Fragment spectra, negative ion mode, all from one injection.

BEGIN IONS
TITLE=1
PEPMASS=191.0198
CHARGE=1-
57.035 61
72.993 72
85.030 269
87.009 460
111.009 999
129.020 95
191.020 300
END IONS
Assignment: C6H8O7, seen as [M-H]-. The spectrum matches Citric acid, O=C(O)CC(O)(CC(=O)O)C(=O)O (MSI level 2). Class: Carboxylic acids and derivatives. tR 3.8 min. Energy setting: 30.
Peak formulas, by exact mass: m/z 191.020 C6H7O7- precursor | m/z 129.020 C5H5O4- | m/z 111.009 C5H3O3- | m/z 87.009 C3H3O3- | m/z 85.030 C4H5O2- | m/z 57.035 C3H5O-

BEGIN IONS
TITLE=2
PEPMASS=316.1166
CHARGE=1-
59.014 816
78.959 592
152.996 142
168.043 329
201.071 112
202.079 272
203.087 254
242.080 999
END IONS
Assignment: Composition C10H23NO8P-; not identified further. Class: Glycerophospholipids. tR 4.4 min. Energy setting: 40.
Peak formulas, by exact mass: m/z 242.080 C7H17NO6P- | m/z 168.043 C4H11NO4P- | m/z 152.996 C3H6O5P- | m/z 78.959 O3P- | m/z 59.014 C2H3O2-

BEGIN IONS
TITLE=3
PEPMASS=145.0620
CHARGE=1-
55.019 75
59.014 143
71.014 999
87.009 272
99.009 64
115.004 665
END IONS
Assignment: Likely formula C5H10N2O3 ([M-H]-, ion C5H9N2O3-). Class: Carboxylic acids and derivatives. tR 3.9 min. Energy setting: 30.
Peak formulas, by exact mass: m/z 99.009 C4H3O3- | m/z 87.009 C3H3O3- | m/z 71.014 C3H3O2- | m/z 59.014 C2H3O2- | m/z 55.019 C3H3O-
Structure candidates for C5H10N2O3 [M-H]-, most likely first: Ala-gly, CC(N)C(=O)NCC(=O)O (29%) | Glutamine, NC(=O)CCC(N)C(=O)O (8%) | something else (63%)

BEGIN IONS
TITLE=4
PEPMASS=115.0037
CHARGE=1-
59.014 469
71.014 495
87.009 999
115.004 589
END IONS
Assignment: Likely formula C4H4O4 ([M-H]-, ion C4H3O4-). tR 3.8 min. Energy setting: 10.
Peak formulas, by exact mass: m/z 115.004 C4H3O4- precursor | m/z 87.009 C3H3O3- | m/z 71.014 C3H3O2- | m/z 59.014 C2H3O2-
Structure candidates for C4H4O4 [M-H]-, most likely first: 2-formyloxyprop-2-enoic acid, C=C(OC=O)C(=O)O (8%) | 3,3-dihydroxyfuran-2-one, O=C1OC=CC1(O)O (7%) | Formylpyruvate, O=CCC(=O)C(=O)O (4%) | something else (81%)

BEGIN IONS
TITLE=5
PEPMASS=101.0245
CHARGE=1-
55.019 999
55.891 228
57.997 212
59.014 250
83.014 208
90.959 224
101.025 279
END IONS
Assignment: Composition C4H5O3-; not identified further. tR 3.8 min. Energy setting: 40.
Peak formulas, by exact mass: m/z 101.025 C4H5O3- precursor | m/z 83.014 C4H3O2- | m/z 59.014 C2H3O2- | m/z 55.019 C3H3O-

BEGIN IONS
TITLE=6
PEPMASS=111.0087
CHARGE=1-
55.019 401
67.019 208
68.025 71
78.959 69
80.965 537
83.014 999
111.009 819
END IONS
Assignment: Likely formula C5H4O3 ([M-H]-, ion C5H3O3-). tR 3.3 min. Energy setting: 30.
Peak formulas, by exact mass: m/z 111.009 C5H3O3- precursor | m/z 83.014 C4H3O2- | m/z 67.019 C4H3O- | m/z 55.019 C3H3O-
Structure candidates for C5H4O3 [M-H]-, most likely first: 2-hydroxyfuran-3-carbaldehyde, O=Cc1ccoc1O (7%) | 4-hydroxyfuran-2-carbaldehyde, O=Cc1cc(O)co1 (6%) | 3-hydroxyfuran-2-carbaldehyde, O=Cc1occc1O (6%) | 3-hydroxy-2H-pyran-2-one, O=c1occcc1O (6%) | 5-hydroxycyclopent-3-ene-1,2-dione, O=C1C=CC(O)C1=O (in silico) (3%) | something else (72%)

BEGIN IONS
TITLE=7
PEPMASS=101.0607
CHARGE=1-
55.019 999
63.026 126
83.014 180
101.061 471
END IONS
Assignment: Likely formula C5H10O2 ([M-H]-, ion C5H9O2-). tR 3.9 min. Energy setting: 50.
Peak formulas, by exact mass: m/z 101.061 C5H9O2- precursor | m/z 55.019 C3H3O-
Structure candidates for C5H10O2 [M-H]-, most likely first: Propyl acetate, CCCOC(C)=O (26%) | something else (74%)

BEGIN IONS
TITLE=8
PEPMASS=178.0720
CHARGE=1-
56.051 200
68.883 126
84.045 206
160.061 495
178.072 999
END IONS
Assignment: Composition C6H12NO5-; not identified further. tR 3.2 min. Energy setting: 30.
Peak formulas, by exact mass: m/z 178.072 C6H12NO5- precursor | m/z 160.061 C6H10NO4- | m/z 84.045 C4H6NO- | m/z 56.051 C3H6N-
Structure candidates for C6H13NO5 [M-H]-, most likely first: Tricine, O=C(O)CNC(CO)(CO)CO (29%) | 2-(2,3-dihydroxypropylamino)-3-hydroxypropanoic acid, O=C(O)C(CO)NCC(O)CO (3%) | something else (68%)

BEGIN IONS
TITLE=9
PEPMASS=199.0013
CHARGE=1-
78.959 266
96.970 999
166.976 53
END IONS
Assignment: Composition C4H8O7P-; not identified further. tR 4.5 min. Energy setting: 30.
Peak formulas, by exact mass: m/z 166.976 C3H4O6P- | m/z 96.970 H2O4P- | m/z 78.959 O3P-

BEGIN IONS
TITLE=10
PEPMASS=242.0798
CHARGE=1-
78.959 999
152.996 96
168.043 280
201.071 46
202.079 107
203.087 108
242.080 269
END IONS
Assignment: Composition C7H17NO6P-; not identified further. tR 4.4 min. Energy setting: 50.
Peak formulas, by exact mass: m/z 242.080 C7H17NO6P- precursor | m/z 168.043 C4H11NO4P- | m/z 152.996 C3H6O5P- | m/z 78.959 O3P-

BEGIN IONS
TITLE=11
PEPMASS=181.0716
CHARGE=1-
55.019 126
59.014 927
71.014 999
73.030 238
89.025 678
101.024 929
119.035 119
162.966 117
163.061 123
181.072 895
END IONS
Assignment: Formula C6H14O6, ion [M-H]-. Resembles Mannitol (OCC(O)C(O)C(O)C(O)CO) but not peak for peak; possibly an isomer. Compound class: Organic oxygen compounds > Organooxygen compounds. tR 3.2 min. Energy setting: 40.
Peak formulas, by exact mass: m/z 181.072 C6H13O6- precursor | m/z 163.061 C6H11O5- | m/z 119.035 C4H7O4- | m/z 101.024 C4H5O3- | m/z 89.025 C3H5O3- | m/z 73.030 C3H5O2- | m/z 71.014 C3H3O2- | m/z 59.014 C2H3O2-

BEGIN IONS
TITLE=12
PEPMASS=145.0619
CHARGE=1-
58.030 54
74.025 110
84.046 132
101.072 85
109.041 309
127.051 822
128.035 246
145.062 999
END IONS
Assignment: Neutral formula C5H10N2O3 ([M-H]-); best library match Glutamine, SMILES NC(=O)CCC(N)C(=O)O. The spectrum does not separate it from Ala-gly (CC(N)C(=O)NCC(=O)O). Belongs to Organic acids and derivatives / Carboxylic acids and derivatives. tR 4.4 min. Energy setting: 30.
Peak formulas, by exact mass: m/z 145.062 C5H9N2O3- precursor | m/z 128.035 C5H6NO3- | m/z 127.051 C5H7N2O2- | m/z 109.041 C5H5N2O- | m/z 101.072 C4H9N2O- | m/z 84.046 C4H6NO- | m/z 74.025 C2H4NO2-

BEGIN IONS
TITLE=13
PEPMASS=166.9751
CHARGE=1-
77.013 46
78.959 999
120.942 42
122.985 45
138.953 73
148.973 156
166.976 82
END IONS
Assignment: Likely formula C3H5O6P ([M-H]-, ion C3H4O6P-). tR 4.5 min. Energy setting: 50.
Peak formulas, by exact mass: m/z 166.976 C3H4O6P- precursor | m/z 122.985 C2H4O4P- | m/z 78.959 O3P-
Structure candidates for C3H5O6P [M-H]-, most likely first: Phosphoenolpyruvate, C=C(OP(=O)(O)O)C(=O)O (15%) | phosphono 2-oxopropanoate, CC(=O)C(=O)OP(=O)(O)O (5%) | phosphono prop-2-eneperoxoate, C=CC(=O)OOP(=O)(O)O (4%) | something else (76%)

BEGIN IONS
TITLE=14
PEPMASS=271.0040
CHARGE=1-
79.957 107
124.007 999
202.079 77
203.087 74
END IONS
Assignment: Composition C4H12N2NaO6S2-; not identified further. This ion alone may not settle the call. tR 3.8 min. Energy setting: 40.
Peak formulas, by exact mass: m/z 124.007 C2H6NO3S-

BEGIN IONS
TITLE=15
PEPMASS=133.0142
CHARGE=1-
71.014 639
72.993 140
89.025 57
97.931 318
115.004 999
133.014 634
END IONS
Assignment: Composition C4H5O5-; not identified further. tR 3.3 min. Energy setting: 40.
Peak formulas, by exact mass: m/z 133.014 C4H5O5- precursor | m/z 115.004 C4H3O4- | m/z 89.025 C3H5O3- | m/z 72.993 C2HO3- | m/z 71.014 C3H3O2-

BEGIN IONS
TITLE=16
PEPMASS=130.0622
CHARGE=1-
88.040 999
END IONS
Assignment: Likely formula C4H9N3O2 ([M-H]-, ion C4H8N3O2-). Class: Carboxylic acids and derivatives. tR 3.9 min. Energy setting: 40.
Peak formulas, by exact mass: m/z 88.040 C3H6NO2-
Structure candidates for C4H9N3O2 [M-H]-, most likely first: Creatine, CN(CC(=O)O)C(=N)N (22%) | 2-carbamimidamidopropanoic acid, CC(NC(=N)N)C(=O)O (9%) | something else (69%)

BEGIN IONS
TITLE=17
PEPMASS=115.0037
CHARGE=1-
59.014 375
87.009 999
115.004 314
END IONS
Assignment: Likely formula C4H4O4 ([M-H]-, ion C4H3O4-). tR 4.3 min. Energy setting: 10.
Peak formulas, by exact mass: m/z 115.004 C4H3O4- precursor | m/z 87.009 C3H3O3- | m/z 59.014 C2H3O2-
Structure candidates for C4H4O4 [M-H]-, most likely first: 2-formyloxyprop-2-enoic acid, C=C(OC=O)C(=O)O (8%) | 3,3-dihydroxyfuran-2-one, O=C1OC=CC1(O)O (7%) | Formylpyruvate, O=CCC(=O)C(=O)O (4%) | something else (81%)

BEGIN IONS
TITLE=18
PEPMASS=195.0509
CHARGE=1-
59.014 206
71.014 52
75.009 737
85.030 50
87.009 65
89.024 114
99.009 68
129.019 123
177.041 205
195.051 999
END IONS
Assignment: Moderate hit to Gluconic acid, O=C(O)C(O)C(O)C(O)C(O)CO; C6H12O7 as [M-H]-. The formula is firmer than the structure. (Organic oxygen compounds / Organooxygen compounds). tR 4.4 min. Energy setting: 30.
Peak formulas, by exact mass: m/z 195.051 C6H11O7- precursor | m/z 177.041 C6H9O6- | m/z 129.019 C5H5O4- | m/z 99.009 C4H3O3- | m/z 89.024 C3H5O3- | m/z 87.009 C3H3O3- | m/z 85.030 C4H5O2- | m/z 75.009 C2H3O3- | m/z 71.014 C3H3O2- | m/z 59.014 C2H3O2-

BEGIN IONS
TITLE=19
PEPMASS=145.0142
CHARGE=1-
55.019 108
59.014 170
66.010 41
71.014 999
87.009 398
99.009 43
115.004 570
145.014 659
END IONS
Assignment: Level 3: related to the [M-H]- ion of Ascorbic acid, O=C1OC(C(O)CO)C(O)=C1O, with -CH2O (-30.0106 Da). Formula C5H6O5, [M-H]-. tR 3.8 min. Energy setting: 40.
Peak formulas, by exact mass: m/z 145.014 C5H5O5- precursor | m/z 115.004 C4H3O4- | m/z 99.009 C4H3O3- | m/z 87.009 C3H3O3- | m/z 71.014 C3H3O2- | m/z 59.014 C2H3O2- | m/z 55.019 C3H3O-

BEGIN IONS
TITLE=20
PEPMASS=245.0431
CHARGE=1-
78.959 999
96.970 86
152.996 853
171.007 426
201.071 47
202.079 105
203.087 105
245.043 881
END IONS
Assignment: Composition C6H14O8P-; not identified further. tR 4.3 min. Energy setting: 40.
Peak formulas, by exact mass: m/z 245.043 C6H14O8P- precursor | m/z 171.007 C3H8O6P- | m/z 152.996 C3H6O5P- | m/z 96.970 H2O4P- | m/z 78.959 O3P-

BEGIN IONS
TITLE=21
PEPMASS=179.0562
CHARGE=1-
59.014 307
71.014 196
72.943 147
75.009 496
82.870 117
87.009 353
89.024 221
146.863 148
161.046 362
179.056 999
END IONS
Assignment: Composition C6H11O6-; not identified further. tR 3.3 min. Energy setting: 30.
Peak formulas, by exact mass: m/z 179.056 C6H11O6- precursor | m/z 161.046 C6H9O5- | m/z 89.024 C3H5O3- | m/z 87.009 C3H3O3- | m/z 75.009 C2H3O3- | m/z 71.014 C3H3O2- | m/z 59.014 C2H3O2-

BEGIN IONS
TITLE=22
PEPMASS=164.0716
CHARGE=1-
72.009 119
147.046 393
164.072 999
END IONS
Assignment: Phenylalanine, NC(Cc1ccccc1)C(=O)O or a close isomer (C9H11NO2, [M-H]-). Class: Carboxylic acids and derivatives. tR 3.4 min. Energy setting: 10.
Peak formulas, by exact mass: m/z 164.072 C9H10NO2- precursor | m/z 147.046 C9H7O2- | m/z 72.009 C2H2NO2-
Structure candidates for C9H11NO2 [M-H]-, most likely first: Phenylalanine, NC(Cc1ccccc1)C(=O)O (48%) | something else (52%)

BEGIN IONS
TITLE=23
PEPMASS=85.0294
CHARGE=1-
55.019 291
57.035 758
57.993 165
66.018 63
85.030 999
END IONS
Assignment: Likely formula C4H6O2 ([M-H]-, ion C4H5O2-). tR 3.4 min. Energy setting: 10.
Peak formulas, by exact mass: m/z 85.030 C4H5O2- precursor | m/z 57.035 C3H5O- | m/z 55.019 C3H3O-
Structure candidates for C4H6O2 [M-H]-, most likely first: Methacrylic acid, C=C(C)C(=O)O (32%) | Crotonic acid, CC=CC(=O)O (14%) | something else (54%)

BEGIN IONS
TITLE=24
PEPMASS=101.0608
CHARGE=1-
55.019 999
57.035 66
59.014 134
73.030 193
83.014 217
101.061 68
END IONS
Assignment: Likely formula C5H10O2 ([M-H]-, ion C5H9O2-). tR 4.6 min. Energy setting: 50.
Peak formulas, by exact mass: m/z 101.061 C5H9O2- precursor | m/z 73.030 C3H5O2- | m/z 59.014 C2H3O2- | m/z 57.035 C3H5O- | m/z 55.019 C3H3O-
Structure candidates for C5H10O2 [M-H]-, most likely first: 2-methylbutanoate, CCC(C)C(=O)O (22%) | Pivalic acid, CC(C)(C)C(=O)O (15%) | Ethyl propionate, CCOC(=O)CC (8%) | something else (55%)

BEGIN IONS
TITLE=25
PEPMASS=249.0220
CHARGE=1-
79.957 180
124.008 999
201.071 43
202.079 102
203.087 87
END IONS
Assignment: Composition C4H13N2O6S2-; not identified further. tR 3.8 min. Energy setting: 40.
Peak formulas, by exact mass: m/z 124.008 C2H6NO3S-

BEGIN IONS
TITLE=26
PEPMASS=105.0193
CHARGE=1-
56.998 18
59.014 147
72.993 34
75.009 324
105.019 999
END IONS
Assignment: Composition C3H5O4-; not identified further. Class: Organooxygen compounds. tR 3.7 min. Energy setting: 30.
Peak formulas, by exact mass: m/z 105.019 C3H5O4- precursor | m/z 75.009 C2H3O3- | m/z 72.993 C2HO3- | m/z 59.014 C2H3O2- | m/z 56.998 C2HO2-

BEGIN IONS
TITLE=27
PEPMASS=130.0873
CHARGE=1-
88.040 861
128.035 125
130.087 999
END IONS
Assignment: Composition C6H12NO2-; not identified further. tR 3.8 min. Energy setting: 20.
Peak formulas, by exact mass: m/z 130.087 C6H12NO2- precursor | m/z 88.040 C3H6NO2-

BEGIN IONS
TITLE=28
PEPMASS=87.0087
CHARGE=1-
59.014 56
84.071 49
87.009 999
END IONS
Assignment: Composition C3H3O3-; not identified further. May be an in-source fragment. tR 3.3 min. Energy setting: 20.
Peak formulas, by exact mass: m/z 87.009 C3H3O3- precursor | m/z 59.014 C2H3O2-

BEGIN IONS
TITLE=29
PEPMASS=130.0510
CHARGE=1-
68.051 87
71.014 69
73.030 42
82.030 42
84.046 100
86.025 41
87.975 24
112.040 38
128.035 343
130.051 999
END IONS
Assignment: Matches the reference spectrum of 4-hydroxyproline. Formula C5H9NO3, ion [M-H]-, structure O=C(O)C1CC(O)CN1. Compound class: Organic acids and derivatives / Carboxylic acids and derivatives. tR 3.7 min. Energy setting: 40.
Peak formulas, by exact mass: m/z 130.051 C5H8NO3- precursor | m/z 112.040 C5H6NO2- | m/z 86.025 C3H4NO2- | m/z 84.046 C4H6NO- | m/z 82.030 C4H4NO- | m/z 73.030 C3H5O2- | m/z 71.014 C3H3O2- | m/z 68.051 C4H6N-

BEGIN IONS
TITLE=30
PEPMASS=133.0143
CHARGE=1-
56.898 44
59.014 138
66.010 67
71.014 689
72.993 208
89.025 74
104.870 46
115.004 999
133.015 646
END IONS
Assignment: Composition C4H5O5-; not identified further. tR 3.8 min. Energy setting: 40.
Peak formulas, by exact mass: m/z 133.015 C4H5O5- precursor | m/z 115.004 C4H3O4- | m/z 89.025 C3H5O3- | m/z 72.993 C2HO3- | m/z 71.014 C3H3O2- | m/z 59.014 C2H3O2-

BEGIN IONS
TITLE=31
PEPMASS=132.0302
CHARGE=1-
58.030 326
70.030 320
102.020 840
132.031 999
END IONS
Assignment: Likely formula C4H7NO4 ([M-H]-, ion C4H6NO4-). Class: Carboxylic acids and derivatives. tR 3.6 min. Energy setting: 20.
Peak formulas, by exact mass: m/z 132.031 C4H6NO4- precursor | m/z 102.020 C3H4NO3- | m/z 70.030 C3H4NO- | m/z 58.030 C2H4NO-
Structure candidates for C4H7NO4 [M-H]-, most likely first: 3-amino-4-hydroxy-2-oxobutanoic acid, NC(CO)C(=O)C(=O)O (6%) | 2-amino-2-formyl-3-hydroxypropanoic acid, NC(C=O)(CO)C(=O)O (5%) | 2-formamido-3-hydroxypropanoic acid, O=CNC(CO)C(=O)O (in silico) (3%) | something else (86%)

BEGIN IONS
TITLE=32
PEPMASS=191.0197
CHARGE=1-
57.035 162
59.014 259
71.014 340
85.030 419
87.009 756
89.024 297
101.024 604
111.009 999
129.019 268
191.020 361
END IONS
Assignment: Likely formula C6H8O7 ([M-H]-, ion C6H7O7-). tR 4.6 min. Energy setting: 30.
Peak formulas, by exact mass: m/z 191.020 C6H7O7- precursor | m/z 129.019 C5H5O4- | m/z 111.009 C5H3O3- | m/z 101.024 C4H5O3- | m/z 89.024 C3H5O3- | m/z 87.009 C3H3O3- | m/z 85.030 C4H5O2- | m/z 71.014 C3H3O2- | m/z 59.014 C2H3O2- | m/z 57.035 C3H5O-
Structure candidates for C6H8O7 [M-H]-, most likely first: Citric acid, O=C(O)CC(O)(CC(=O)O)C(=O)O (42%) | Isocitric acid, O=C(O)CC(C(=O)O)C(O)C(=O)O (8%) | 2,3,4,5-tetrahydroxy-6-oxohex-2-enoic acid, O=CC(O)C(O)C(O)=C(O)C(=O)O (7%) | something else (43%)

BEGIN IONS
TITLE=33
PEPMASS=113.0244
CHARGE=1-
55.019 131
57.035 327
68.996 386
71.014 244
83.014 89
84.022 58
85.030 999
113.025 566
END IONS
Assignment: Likely formula C5H6O3 ([M-H]-, ion C5H5O3-). tR 4.3 min. Energy setting: 40.
Peak formulas, by exact mass: m/z 113.025 C5H5O3- precursor | m/z 85.030 C4H5O2- | m/z 83.014 C4H3O2- | m/z 71.014 C3H3O2- | m/z 57.035 C3H5O- | m/z 55.019 C3H3O-
Structure candidates for C5H6O3 [M-H]-, most likely first: CC1=C(O)C(=O)CO1 (37%) | 2-hydroxypent-2-enedial, O=CCC=C(O)C=O (12%) | 2-hydroxy-5-methylfuran-3-one, CC1=CC(=O)C(O)O1 (4%) | something else (47%)

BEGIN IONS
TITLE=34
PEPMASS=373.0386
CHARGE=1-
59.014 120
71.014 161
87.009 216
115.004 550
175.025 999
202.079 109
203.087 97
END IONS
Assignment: Composition C12H14NaO12-; not identified further. This ion alone may not settle the call. tR 4.3 min. Energy setting: 40.
Peak formulas, by exact mass: m/z 175.025 C6H7O6- | m/z 115.004 C4H3O4- | m/z 87.009 C3H3O3- | m/z 71.014 C3H3O2- | m/z 59.014 C2H3O2-

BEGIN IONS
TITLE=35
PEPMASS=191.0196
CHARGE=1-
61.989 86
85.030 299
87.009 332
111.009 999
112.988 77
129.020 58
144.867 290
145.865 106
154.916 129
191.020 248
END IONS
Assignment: Composition C6H7O7-; not identified further. tR 3.2 min. Energy setting: 30.
Peak formulas, by exact mass: m/z 191.020 C6H7O7- precursor | m/z 129.020 C5H5O4- | m/z 112.988 C4HO4- | m/z 111.009 C5H3O3- | m/z 87.009 C3H3O3- | m/z 85.030 C4H5O2-

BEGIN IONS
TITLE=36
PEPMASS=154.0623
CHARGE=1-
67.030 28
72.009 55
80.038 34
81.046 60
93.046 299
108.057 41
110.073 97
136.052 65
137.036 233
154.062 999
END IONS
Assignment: C6H9N3O2, seen as [M-H]-. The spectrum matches histidine, O=C(O)C(N)Cc1cnc[nH]1 (MSI level 2). Belongs to Carboxylic acids and derivatives. tR 4.6 min. Energy setting: 30.
Peak formulas, by exact mass: m/z 154.062 C6H8N3O2- precursor | m/z 137.036 C6H5N2O2- | m/z 136.052 C6H6N3O- | m/z 110.073 C5H8N3- | m/z 108.057 C5H6N3- | m/z 93.046 C5H5N2- | m/z 81.046 C4H5N2- | m/z 80.038 C4H4N2-• | m/z 72.009 C2H2NO2- | m/z 67.030 C3H3N2-

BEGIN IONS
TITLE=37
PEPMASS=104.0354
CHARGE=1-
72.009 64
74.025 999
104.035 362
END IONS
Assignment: SERINE, NC(CO)C(=O)O; C3H7NO3, [M-H]-. No standard was run. Class: Carboxylic acids and derivatives. tR 4.4 min. Energy setting: 50.
Peak formulas, by exact mass: m/z 104.035 C3H6NO3- precursor | m/z 74.025 C2H4NO2- glycinate | m/z 72.009 C2H2NO2-
Structure candidates for C3H7NO3 [M-H]-, most likely first: SERINE, NC(CO)C(=O)O (91%) | something else (9%)

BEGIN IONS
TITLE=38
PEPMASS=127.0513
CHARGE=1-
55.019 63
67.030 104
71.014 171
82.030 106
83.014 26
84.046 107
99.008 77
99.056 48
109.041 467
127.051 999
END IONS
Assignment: Composition C5H7N2O2-; not identified further. tR 4.3 min. Energy setting: 40.
Peak formulas, by exact mass: m/z 127.051 C5H7N2O2- precursor | m/z 109.041 C5H5N2O- | m/z 99.056 C4H7N2O- | m/z 84.046 C4H6NO- | m/z 83.014 C4H3O2- | m/z 82.030 C4H4NO- | m/z 71.014 C3H3O2- | m/z 67.030 C3H3N2- | m/z 55.019 C3H3O-

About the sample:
MS platform: Thermo Orbitrap Exploris 120
Run type: pooled QC
Sample: material: Colon; chromatography: HILIC; Premier ZHILIC column (2.1 × 100 mm, 1.7 μm)
Dataset: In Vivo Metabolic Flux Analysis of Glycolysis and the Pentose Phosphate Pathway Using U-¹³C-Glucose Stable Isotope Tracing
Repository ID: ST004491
